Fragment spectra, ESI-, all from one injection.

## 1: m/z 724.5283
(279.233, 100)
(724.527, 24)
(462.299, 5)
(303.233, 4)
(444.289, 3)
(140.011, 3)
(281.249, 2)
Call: Ion C41H75NO7P-, likely [M-H]- of C41H76NO7P; structure open. Class: Glycerophospholipids.

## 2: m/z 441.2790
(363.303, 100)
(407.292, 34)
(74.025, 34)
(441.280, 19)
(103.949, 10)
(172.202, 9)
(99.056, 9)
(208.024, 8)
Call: Ion C23H41N2O4S-, likely [M-H]- of C23H42N2O4S; structure open. Class: Carboxylic acids and derivatives.

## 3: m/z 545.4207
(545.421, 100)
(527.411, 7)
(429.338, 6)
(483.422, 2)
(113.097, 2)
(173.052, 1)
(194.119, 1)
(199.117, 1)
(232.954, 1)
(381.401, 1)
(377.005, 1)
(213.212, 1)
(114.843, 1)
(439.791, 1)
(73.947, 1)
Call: Ion formula C34H57O5-; adduct and structure open.

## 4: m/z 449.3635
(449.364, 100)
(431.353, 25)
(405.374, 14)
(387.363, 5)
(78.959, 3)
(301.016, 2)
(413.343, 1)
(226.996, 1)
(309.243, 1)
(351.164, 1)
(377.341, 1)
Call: Ion C28H49O4-, likely [M-H]- of C28H50O4; structure open. Class: Fatty Acyls.

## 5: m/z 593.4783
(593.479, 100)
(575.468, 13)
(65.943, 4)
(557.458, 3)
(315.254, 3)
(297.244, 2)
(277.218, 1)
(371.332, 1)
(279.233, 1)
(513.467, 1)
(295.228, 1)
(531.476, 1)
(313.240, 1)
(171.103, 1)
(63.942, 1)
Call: Ion C36H65O6-, likely [M-H]- of C36H66O6; structure open. Class: Fatty Acyls.

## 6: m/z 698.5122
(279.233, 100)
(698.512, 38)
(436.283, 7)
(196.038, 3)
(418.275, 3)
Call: Ion C39H73NO7P-, likely [M-H]- of C39H74NO7P; structure open. Class: Glycerophospholipids.

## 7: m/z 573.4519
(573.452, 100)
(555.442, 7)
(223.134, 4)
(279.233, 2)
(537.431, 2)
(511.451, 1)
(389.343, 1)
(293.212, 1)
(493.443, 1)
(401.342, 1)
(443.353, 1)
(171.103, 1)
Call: Ion C36H61O5-, likely [M-H]- of C36H62O5; structure open. Class: Fatty Acyls.

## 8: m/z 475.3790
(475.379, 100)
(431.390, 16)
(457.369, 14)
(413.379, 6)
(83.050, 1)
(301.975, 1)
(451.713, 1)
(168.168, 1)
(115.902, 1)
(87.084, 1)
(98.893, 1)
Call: Ion C30H51O4-, likely [M-H]- of C30H52O4; structure open.

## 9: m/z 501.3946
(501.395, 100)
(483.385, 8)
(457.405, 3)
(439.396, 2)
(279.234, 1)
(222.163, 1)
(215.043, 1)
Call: Ion C32H53O4-, likely [M-H]- of C32H54O4; structure open. Class: Fatty Acyls.

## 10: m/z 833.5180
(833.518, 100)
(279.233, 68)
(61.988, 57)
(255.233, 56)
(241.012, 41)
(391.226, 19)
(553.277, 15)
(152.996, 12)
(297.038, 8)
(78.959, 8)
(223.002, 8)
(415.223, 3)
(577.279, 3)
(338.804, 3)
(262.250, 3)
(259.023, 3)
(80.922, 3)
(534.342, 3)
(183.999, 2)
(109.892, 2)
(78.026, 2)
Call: PI 16:0_18:2, C43H79O13P, [M-H]-; phosphatidylinositol by its class-specific fragments. Double-bond positions are not determined.

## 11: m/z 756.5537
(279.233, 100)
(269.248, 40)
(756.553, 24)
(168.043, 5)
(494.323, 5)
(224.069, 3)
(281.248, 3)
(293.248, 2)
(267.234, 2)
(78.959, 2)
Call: Ion C42H79NO8P-, likely [M-H]- of C42H80NO8P; structure open. Class: Glycerophospholipids.

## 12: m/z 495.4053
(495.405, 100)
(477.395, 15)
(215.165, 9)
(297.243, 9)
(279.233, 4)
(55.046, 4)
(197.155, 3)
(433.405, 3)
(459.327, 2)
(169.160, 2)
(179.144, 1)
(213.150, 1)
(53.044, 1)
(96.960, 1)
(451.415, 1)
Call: Ion formula C30H55O5-; adduct and structure open.
